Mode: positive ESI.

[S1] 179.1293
mz 137.083 intens 100 [C6H9N4+ (C3H6 lost)] / mz 95.060 intens 20 [C5H7N2+ (C4H8N2 lost)] / mz 138.086 intens 8 / mz 179.130 intens 7 [C9H15N4+ (precursor)] / mz 161.082 intens 6 / mz 110.072 intens 6 [C5H8N3+ (C4H7N lost)] / mz 139.098 intens 6 [C6H11N4+ (C3H4 lost)] / mz 138.103 intens 6 [C7H12N3+ (C2H3N lost)] / mz 136.087 intens 5 [C7H10N3+ (C2H5N lost)] / mz 135.117 intens 5
Assignment: Composition C9H15N4+; not identified further. Elutes at 440 s.

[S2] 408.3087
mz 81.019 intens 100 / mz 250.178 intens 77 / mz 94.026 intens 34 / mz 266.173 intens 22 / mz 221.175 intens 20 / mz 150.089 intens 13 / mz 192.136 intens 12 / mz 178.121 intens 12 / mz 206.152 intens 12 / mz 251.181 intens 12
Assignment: Unknown. Elutes at 412 s.

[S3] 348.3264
mz 348.326 intens 100 [C23H42NO+ (precursor)] / mz 91.054 intens 42 [C7H7+] / mz 256.264 intens 20 [C16H34NO+ (C7H8 lost)] / mz 58.066 intens 13 [C3H8N+] / mz 92.058 intens 3 / mz 257.267 intens 3 / mz 97.065 intens 1 / mz 173.118 intens 1 / mz 81.070 intens 1 / mz 85.101 intens 1
Assignment: Composition C23H42NO+; not identified further. Elutes at 256 s.

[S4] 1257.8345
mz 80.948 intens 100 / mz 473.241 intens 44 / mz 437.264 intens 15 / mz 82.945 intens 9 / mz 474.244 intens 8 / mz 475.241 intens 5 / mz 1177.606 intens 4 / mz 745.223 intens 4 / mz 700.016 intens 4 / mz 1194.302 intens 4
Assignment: Unknown. Elutes at 299 s.

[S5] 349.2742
mz 349.274 intens 100 [C22H37O3+ (precursor)] / mz 179.143 intens 46 [C12H19O+] / mz 123.044 intens 39 [C7H7O2+] / mz 163.075 intens 36 [C10H11O2+] / mz 121.101 intens 26 [C9H13+] / mz 81.070 intens 21 [C6H9+] / mz 123.081 intens 21 [C8H11O+] / mz 295.227 intens 20 [C18H31O3+ (C4H6 lost)] / mz 95.086 intens 19 [C7H11+] / mz 149.060 intens 19 [C9H9O2+]
Assignment: Best ion formula, uncertain: C22H37O3+. Elutes at 268 s.

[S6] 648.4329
mz 103.039 intens 100 [C4H7O3+] / mz 87.044 intens 44 [C4H7O2+] / mz 89.060 intens 18 [C4H9O2+] / mz 71.086 intens 16 [C5H11+] / mz 165.091 intens 11 [C10H13O2+] / mz 121.065 intens 11 [C8H9O+] / mz 85.101 intens 10 [C6H13+] / mz 147.066 intens 10 [C6H11O4+] / mz 291.233 intens 9 [C19H31O2+] / mz 57.070 intens 9 [C4H9+]
Assignment: Ion C33H62NO11+, likely [M+NH4]+ of C33H58O11; structure open. Elutes at 348 s.
Possible structures for C33H58O11 [M+NH4]+ (probability): 11% CCCCCCCCCc1ccc(OCCOCCOCCOCCOCCOCCOCCOCCOCC(=O)O)cc1 (in silico); 5% CCC(C)CCC(CC)c1ccc(OCCOCCOCCOCCOCCOCCOCCOCCOCC(=O)O)cc1; 84% something else

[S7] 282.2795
mz 282.279 intens 100 [C18H36NO+ (precursor)] / mz 83.086 intens 22 [C6H11+] / mz 89.060 intens 20 / mz 69.070 intens 19 [C5H9+] / mz 97.101 intens 15 [C7H13+] / mz 81.070 intens 13 [C6H9+] / mz 133.086 intens 13 / mz 109.102 intens 12 [C8H13+] / mz 95.086 intens 11 [C7H11+] / mz 57.070 intens 9 [C4H9+]
Assignment: Composition C18H36NO+; not identified further. Elutes at 289 s.

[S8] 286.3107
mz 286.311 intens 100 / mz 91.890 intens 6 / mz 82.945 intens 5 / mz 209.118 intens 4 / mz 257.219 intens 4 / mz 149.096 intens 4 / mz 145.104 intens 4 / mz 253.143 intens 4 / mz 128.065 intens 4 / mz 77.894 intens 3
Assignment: Not annotated. Elutes at 233 s.

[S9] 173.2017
mz 100.112 intens 100 [C6H14N+ (C4H11N lost)] / mz 128.144 intens 53 [C8H18N+ (C2H7N lost)] / mz 92.037 intens 19 / mz 133.064 intens 15 / mz 101.116 intens 12 / mz 173.202 intens 11 [C10H25N2+ (precursor)] / mz 87.044 intens 9 / mz 151.941 intens 9 / mz 72.081 intens 8 [C4H10N+] / mz 58.066 intens 7 [C3H8N+]
Assignment: Ion C10H25N2+, likely [M+H]+ of C10H24N2; structure open. Class: Organonitrogen compounds. Elutes at 391 s.

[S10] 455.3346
mz 455.335 intens 100 [C24H48NaO6+ (precursor)] / mz 115.037 intens 59 [C3H8NaO3+] / mz 345.238 intens 3 / mz 363.288 intens 3 [C21H40NaO3+ (C3H8O3 lost)] / mz 116.040 intens 3 / mz 91.888 intens 2 / mz 95.086 intens 1 / mz 323.113 intens 1 / mz 123.042 intens 1 / mz 105.070 intens 1
Assignment: Ion C24H48NaO6+, likely [M+Na]+ of C24H48O6; structure open. Elutes at 356 s.

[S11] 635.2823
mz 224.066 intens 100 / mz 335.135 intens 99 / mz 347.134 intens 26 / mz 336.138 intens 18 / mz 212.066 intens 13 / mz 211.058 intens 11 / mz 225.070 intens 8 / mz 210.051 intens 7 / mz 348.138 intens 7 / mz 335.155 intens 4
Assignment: Unknown. Elutes at 345 s.

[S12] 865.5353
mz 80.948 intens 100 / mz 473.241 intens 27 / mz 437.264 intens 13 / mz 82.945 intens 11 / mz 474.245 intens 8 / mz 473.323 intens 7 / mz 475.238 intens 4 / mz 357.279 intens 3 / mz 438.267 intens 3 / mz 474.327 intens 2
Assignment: Unassigned. Elutes at 297 s.

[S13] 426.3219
mz 373.274 intens 100 [C24H37O3+ (2 H2O + NH3 lost)] / mz 355.263 intens 54 [C24H35O2+ (H9NO3 lost)] / mz 374.278 intens 23 / mz 356.267 intens 18 / mz 121.102 intens 17 [C9H13+] / mz 91.890 intens 15 / mz 161.133 intens 15 [C12H17+] / mz 207.138 intens 13 [C13H19O2+] / mz 147.081 intens 12 [C10H11O+] / mz 81.070 intens 12 [C6H9+]
Assignment: Ion C24H44NO5+, likely [M+NH4]+ of C24H40O5; structure open. Elutes at 231 s.
Possible structures for C24H40O5 [M+NH4]+ (probability): 26% Muricholic acid, CC(CCC(=O)O)C1CCC2C3C(O)C(O)C4CC(O)CCC4(C)C3CCC12C; 6% 1beta,3alpha,7alpha-Trihydroxy-5beta-cholan-24-oic Acid, CC(CCC(=O)O)C1CCC2C3C(O)CC4CC(O)CC(O)C4(C)C3CCC12C; 6% 1,3,12-Trihydroxycholan-24-oic acid, CC(CCC(=O)O)C1CCC2C3CCC4CC(O)CC(O)C4(C)C3CC(O)C12C; 5% cholic acid, CC(CCC(=O)O)C1CCC2C3C(O)CC4CC(O)CCC4(C)C3CC(O)C12C; 4% avicholic acid, CC(CCC(=O)O)C1C(O)CC2C3C(O)CC4CC(O)CCC4(C)C3CCC21C; 53% something else

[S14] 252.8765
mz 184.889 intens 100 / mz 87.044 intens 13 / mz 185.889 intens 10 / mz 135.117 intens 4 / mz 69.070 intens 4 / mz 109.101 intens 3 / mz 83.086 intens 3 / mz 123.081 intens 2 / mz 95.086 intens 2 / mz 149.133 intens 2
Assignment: Unassigned. Elutes at 405 s.

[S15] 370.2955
mz 227.128 intens 100 [C12H19O4+] / mz 121.065 intens 70 [C8H9O+] / mz 165.091 intens 61 [C10H13O2+] / mz 71.086 intens 43 [C5H11+] / mz 89.060 intens 41 / mz 62.060 intens 39 / mz 85.101 intens 27 [C6H13+] / mz 57.070 intens 23 [C4H9+] / mz 133.086 intens 22 / mz 90.977 intens 16
Assignment: Composition C21H40NO4+; not identified further. Class: Phenol ethers. Elutes at 352 s.

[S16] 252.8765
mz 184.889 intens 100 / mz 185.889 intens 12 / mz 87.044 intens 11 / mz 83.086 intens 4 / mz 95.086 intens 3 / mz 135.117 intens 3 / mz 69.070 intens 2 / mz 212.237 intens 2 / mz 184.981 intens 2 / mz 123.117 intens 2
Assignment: Not annotated. Elutes at 422 s.

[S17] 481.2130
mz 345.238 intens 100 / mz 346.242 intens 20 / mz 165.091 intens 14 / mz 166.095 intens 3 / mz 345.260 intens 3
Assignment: No annotation. Elutes at 358 s.

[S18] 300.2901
mz 282.280 intens 100 [C18H36NO+ (H2O lost)] / mz 283.283 intens 17 / mz 252.269 intens 14 [C17H34N+ (CH4O2 lost)] / mz 89.060 intens 14 / mz 264.269 intens 11 [C18H34N+ (2 H2O lost)] / mz 56.050 intens 9 [C3H6N+] / mz 95.086 intens 9 [C7H11+] / mz 69.070 intens 9 [C5H9+] / mz 81.070 intens 9 [C6H9+] / mz 91.890 intens 8
Assignment: Ion C18H38NO2+, likely [M+H]+ of C18H37NO2; structure open. Elutes at 289 s.
Possible structures for C18H37NO2 [M+H]+ (probability): 7% 6-dodecyl-2-(hydroxymethyl)piperidin-3-ol, CCCCCCCCCCCCC1CCC(O)C(CO)N1; 6% 5-dodecyl-2-(hydroxymethyl)piperidin-3-ol, CCCCCCCCCCCCC1CNC(CO)C(O)C1; 4% 1-[(2S,3R)-3-(hydroxymethyl)aziridin-2-yl]pentadecan-1-ol, CCCCCCCCCCCCCCC(O)C1NC1CO; 83% something else

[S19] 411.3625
mz 95.086 intens 100 [C7H11+] / mz 109.101 intens 99 [C8H13+] / mz 203.180 intens 51 [C15H23+] / mz 189.164 intens 51 [C14H21+] / mz 177.164 intens 44 [C13H21+] / mz 175.148 intens 44 [C13H19+] / mz 107.086 intens 42 [C8H11+] / mz 81.070 intens 41 [C6H9+] / mz 161.133 intens 41 [C12H17+] / mz 121.101 intens 41 [C9H13+]
Assignment: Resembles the [M+H-H2O]+ spectrum of Beta-Boswellic acid (CC1CCC2(C)CCC3(C)C(=CCC4C5(C)CCC(O)C(C)(C(=O)O)C5CCC43C)C2C1C, m/z 439.3571); the precursor differs by -CO. That gives C29H47O+. The scaffold is a hypothesis. Elutes at 404 s.

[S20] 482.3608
mz 104.107 intens 100 [C5H14NO+] / mz 86.097 intens 12 [C5H12N+] / mz 184.074 intens 12 [C5H15NO4P+] / mz 482.362 intens 10 [C24H53NO6P+ (precursor)] / mz 125.000 intens 6 [C2H6O4P+] / mz 105.111 intens 6 / mz 437.264 intens 5 / mz 89.060 intens 4 / mz 60.081 intens 4 [C3H10N+] / mz 90.977 intens 3
Assignment: Lipid LPC O-16:0 (C24H52NO6P, [M+H]+), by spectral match. Belongs to ether lysophosphatidylcholine. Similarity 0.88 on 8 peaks. Elutes at 323 s.

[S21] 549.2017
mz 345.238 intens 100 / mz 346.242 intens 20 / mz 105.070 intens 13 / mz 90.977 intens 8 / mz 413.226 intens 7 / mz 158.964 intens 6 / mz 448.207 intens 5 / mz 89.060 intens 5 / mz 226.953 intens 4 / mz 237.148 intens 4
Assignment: No confident match or formula. Elutes at 360 s.

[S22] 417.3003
mz 165.091 intens 100 [C10H13O2+] / mz 137.060 intens 73 [C8H9O2+] / mz 201.113 intens 35 [C10H17O4+] / mz 129.055 intens 28 [C6H9O3+] / mz 111.044 intens 26 [C6H7O2+] / mz 177.091 intens 20 [C11H13O2+] / mz 101.060 intens 17 [C5H9O2+] / mz 95.086 intens 17 [C7H11+] / mz 81.070 intens 16 [C6H9+] / mz 417.300 intens 16 [C26H41O4+ (precursor)]
Assignment: Best ion formula, uncertain: C26H41O4+. Elutes at 357 s.

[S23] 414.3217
mz 271.154 intens 100 [C14H23O5+] / mz 89.060 intens 66 / mz 121.065 intens 66 [C8H9O+] / mz 165.091 intens 47 [C10H13O2+] / mz 71.086 intens 45 [C5H11+] / mz 119.086 intens 31 [C9H11+] / mz 85.101 intens 30 [C6H13+] / mz 133.086 intens 29 / mz 90.977 intens 28 / mz 57.070 intens 21 [C4H9+]
Assignment: Composition C23H44NO5+; not identified further. Elutes at 352 s.

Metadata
Source: Homo sapiens
Instrument: Q Exactive
Preparation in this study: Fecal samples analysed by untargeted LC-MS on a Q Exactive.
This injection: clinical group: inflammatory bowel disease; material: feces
Study: IBD Stool Samples Metabolomics
Repository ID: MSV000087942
